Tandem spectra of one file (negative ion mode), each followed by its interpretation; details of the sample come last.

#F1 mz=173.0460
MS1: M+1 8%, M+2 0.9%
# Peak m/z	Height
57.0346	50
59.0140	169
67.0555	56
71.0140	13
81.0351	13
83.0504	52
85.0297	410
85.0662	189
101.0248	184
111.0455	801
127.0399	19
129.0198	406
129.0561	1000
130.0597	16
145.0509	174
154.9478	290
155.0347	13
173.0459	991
Ion formula C7H9O5-; adduct and structure open. Confidence 1.00. It comes off at 201 s. Collision energy 30.
Assigned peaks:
- 173.0459: precursor
- 145.0509: C6H9O4- (CO lost)
- 129.0561: C6H9O3- (CO2 lost)
- 129.0198: C5H5O4- (C2H4O lost)
- 111.0455: C6H7O2- (CH2O3 lost)
- 101.0248: C4H5O3- (C3H4O2 lost)
- 85.0662: C5H9O- (C2O4 lost)
- 85.0297: C4H5O2- (C3H4O3 lost)
- 83.0504: C5H7O- (C2H2O4 lost)
- 67.0555: C5H7- (C2H2O5 lost)
- 59.0140: C2H3O2- (C5H6O3 lost)
- 57.0346: C3H5O- (C4H4O4 lost)

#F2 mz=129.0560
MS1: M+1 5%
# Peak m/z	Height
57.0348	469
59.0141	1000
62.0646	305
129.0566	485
Ion formula C6H9O3-; adduct and structure open. Confidence 1.00. It comes off at 202 s. Collision energy 30.
Assigned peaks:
- 129.0566: precursor
- 59.0141: C2H3O2- (C4H6O lost)
- 57.0348: C3H5O- (C3H4O2 lost)

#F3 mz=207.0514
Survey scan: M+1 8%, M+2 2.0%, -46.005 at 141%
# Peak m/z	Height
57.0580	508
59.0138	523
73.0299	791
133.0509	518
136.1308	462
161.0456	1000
Ion formula C7H11O7-; adduct and structure open. Confidence 1.00. It comes off at 203 s. Collision energy 30.
Assigned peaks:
- 161.0456: C6H9O5- (CH2O2 lost)
- 133.0509: C5H9O4- (C2H2O3 lost)
- 73.0299: C3H5O2- (C4H6O5 lost)
- 59.0138: C2H3O2- (C5H8O5 lost)

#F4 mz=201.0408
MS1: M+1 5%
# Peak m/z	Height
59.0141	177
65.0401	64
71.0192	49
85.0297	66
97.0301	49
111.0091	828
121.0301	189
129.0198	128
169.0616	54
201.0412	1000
Ion formula C8H9O6-; adduct and structure open. Confidence 1.00. It comes off at 205 s. Collision energy 30.
Assigned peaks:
- 201.0412: precursor
- 129.0198: C5H5O4- (C3H4O2 lost)
- 121.0301: C7H5O2- (CH4O4 lost)
- 111.0091: C5H3O3- (C3H6O3 lost)
- 97.0301: C5H5O2- (C3H4O4 lost)
- 85.0297: C4H5O2- (C4H4O4 lost)
- 65.0401: C5H5- (C3H4O6 lost)
- 59.0141: C2H3O2- (C6H6O4 lost)

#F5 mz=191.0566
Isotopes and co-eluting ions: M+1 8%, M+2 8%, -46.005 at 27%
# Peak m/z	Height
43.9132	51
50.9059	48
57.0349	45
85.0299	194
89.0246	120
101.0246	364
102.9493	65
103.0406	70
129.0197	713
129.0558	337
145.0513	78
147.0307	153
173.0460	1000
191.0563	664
Ion formula C7H11O6-; adduct and structure open. Confidence 1.00. It comes off at 205 s. Collision energy 30.
Assigned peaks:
- 191.0563: precursor
- 173.0460: C7H9O5- (H2O lost)
- 147.0307: C5H7O5- (C2H4O lost)
- 145.0513: C6H9O4- (CH2O2 lost)
- 129.0558: C6H9O3- (CH2O3 lost)
- 129.0197: C5H5O4- (C2H6O2 lost)
- 103.0406: C4H7O3- (C3H4O3 lost)
- 101.0246: C4H5O3- (C3H6O3 lost)
- 89.0246: C3H5O3- (C4H6O3 lost)
- 85.0299: C4H5O2- (C3H6O4 lost)
- 57.0349: C3H5O- (C4H6O5 lost)

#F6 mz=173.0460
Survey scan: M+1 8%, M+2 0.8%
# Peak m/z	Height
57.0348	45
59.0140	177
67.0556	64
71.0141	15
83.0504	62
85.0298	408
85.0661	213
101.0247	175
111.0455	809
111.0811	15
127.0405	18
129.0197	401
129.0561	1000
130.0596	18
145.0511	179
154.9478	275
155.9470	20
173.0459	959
Ion formula C7H9O5-; adduct and structure open. Confidence 1.00. It comes off at 206 s. Collision energy 30.
Assigned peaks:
- 173.0459: precursor
- 145.0511: C6H9O4- (CO lost)
- 129.0561: C6H9O3- (CO2 lost)
- 129.0197: C5H5O4- (C2H4O lost)
- 111.0455: C6H7O2- (CH2O3 lost)
- 101.0247: C4H5O3- (C3H4O2 lost)
- 85.0661: C5H9O- (C2O4 lost)
- 85.0298: C4H5O2- (C3H4O3 lost)
- 83.0504: C5H7O- (C2H2O4 lost)
- 67.0556: C5H7- (C2H2O5 lost)
- 59.0140: C2H3O2- (C5H6O3 lost)
- 57.0348: C3H5O- (C4H4O4 lost)

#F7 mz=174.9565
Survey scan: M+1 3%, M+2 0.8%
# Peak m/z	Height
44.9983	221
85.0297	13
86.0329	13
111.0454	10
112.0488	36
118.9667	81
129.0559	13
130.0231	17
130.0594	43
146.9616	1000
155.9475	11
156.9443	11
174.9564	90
Not annotated. It comes off at 206 s. Collision energy 30.

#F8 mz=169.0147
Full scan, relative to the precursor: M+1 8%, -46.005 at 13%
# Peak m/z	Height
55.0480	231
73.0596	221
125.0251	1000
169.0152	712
Ion formula C7H5O5-; adduct and structure open. Confidence 1.00. It comes off at 206 s. Collision energy 30.
Assigned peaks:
- 169.0152: precursor
- 125.0251: C6H5O3- (CO2 lost)

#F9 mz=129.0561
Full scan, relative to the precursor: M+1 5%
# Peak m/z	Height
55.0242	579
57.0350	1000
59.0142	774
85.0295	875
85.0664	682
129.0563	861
Ion formula C6H9O3-; adduct and structure open. Confidence 1.00. It comes off at 207 s. Collision energy 30.
Assigned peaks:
- 129.0563: precursor
- 85.0664: C5H9O- (CO2 lost)
- 85.0295: C4H5O2- (C2H4O lost)
- 59.0142: C2H3O2- (C4H6O lost)
- 57.0350: C3H5O- (C3H4O2 lost)

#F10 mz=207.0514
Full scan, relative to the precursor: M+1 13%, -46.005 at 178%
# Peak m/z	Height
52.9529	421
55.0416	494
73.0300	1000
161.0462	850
Ion formula C7H11O7-; adduct and structure open. Confidence 1.00. It comes off at 207 s. Collision energy 30.
Assigned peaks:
- 161.0462: C6H9O5- (CH2O2 lost)
- 73.0300: C3H5O2- (C4H6O5 lost)

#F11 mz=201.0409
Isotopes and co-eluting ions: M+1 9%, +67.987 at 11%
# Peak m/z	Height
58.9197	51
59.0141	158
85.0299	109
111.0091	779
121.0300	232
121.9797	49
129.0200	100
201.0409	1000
Ion formula C8H9O6-; adduct and structure open. Confidence 1.00. It comes off at 209 s. Collision energy 30.
Assigned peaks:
- 201.0409: precursor
- 129.0200: C5H5O4- (C3H4O2 lost)
- 121.0300: C7H5O2- (CH4O4 lost)
- 111.0091: C5H3O3- (C3H6O3 lost)
- 85.0299: C4H5O2- (C4H4O4 lost)
- 59.0141: C2H3O2- (C6H6O4 lost)

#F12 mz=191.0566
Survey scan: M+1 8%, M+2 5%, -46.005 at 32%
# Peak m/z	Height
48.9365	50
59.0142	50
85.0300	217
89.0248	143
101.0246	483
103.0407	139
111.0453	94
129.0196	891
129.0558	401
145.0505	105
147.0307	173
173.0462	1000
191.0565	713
Ion formula C7H11O6-; adduct and structure open. Confidence 1.00. It comes off at 209 s. Collision energy 30.
Assigned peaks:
- 191.0565: precursor
- 173.0462: C7H9O5- (H2O lost)
- 147.0307: C5H7O5- (C2H4O lost)
- 145.0505: C6H9O4- (CH2O2 lost)
- 129.0558: C6H9O3- (CH2O3 lost)
- 129.0196: C5H5O4- (C2H6O2 lost)
- 111.0453: C6H7O2- (CH4O4 lost)
- 103.0407: C4H7O3- (C3H4O3 lost)
- 101.0246: C4H5O3- (C3H6O3 lost)
- 89.0248: C3H5O3- (C4H6O3 lost)
- 85.0300: C4H5O2- (C3H6O4 lost)
- 59.0142: C2H3O2- (C5H8O4 lost)

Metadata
Sample origin: Thermus thermophilus
MS platform: Thermo Orbitrap Exploris 120
Preparation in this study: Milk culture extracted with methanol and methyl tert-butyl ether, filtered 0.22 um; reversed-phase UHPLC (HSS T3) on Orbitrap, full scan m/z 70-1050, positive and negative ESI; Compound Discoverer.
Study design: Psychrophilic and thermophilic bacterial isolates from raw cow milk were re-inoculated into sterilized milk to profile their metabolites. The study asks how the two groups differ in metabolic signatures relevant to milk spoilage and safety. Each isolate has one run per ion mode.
Run details: group: thermophile; treatment: thermophilic isolate inoculated, 55 C for 48 hours; material: sterilized milk culture; method: negative ion mode; strain: isolate AR1
Study: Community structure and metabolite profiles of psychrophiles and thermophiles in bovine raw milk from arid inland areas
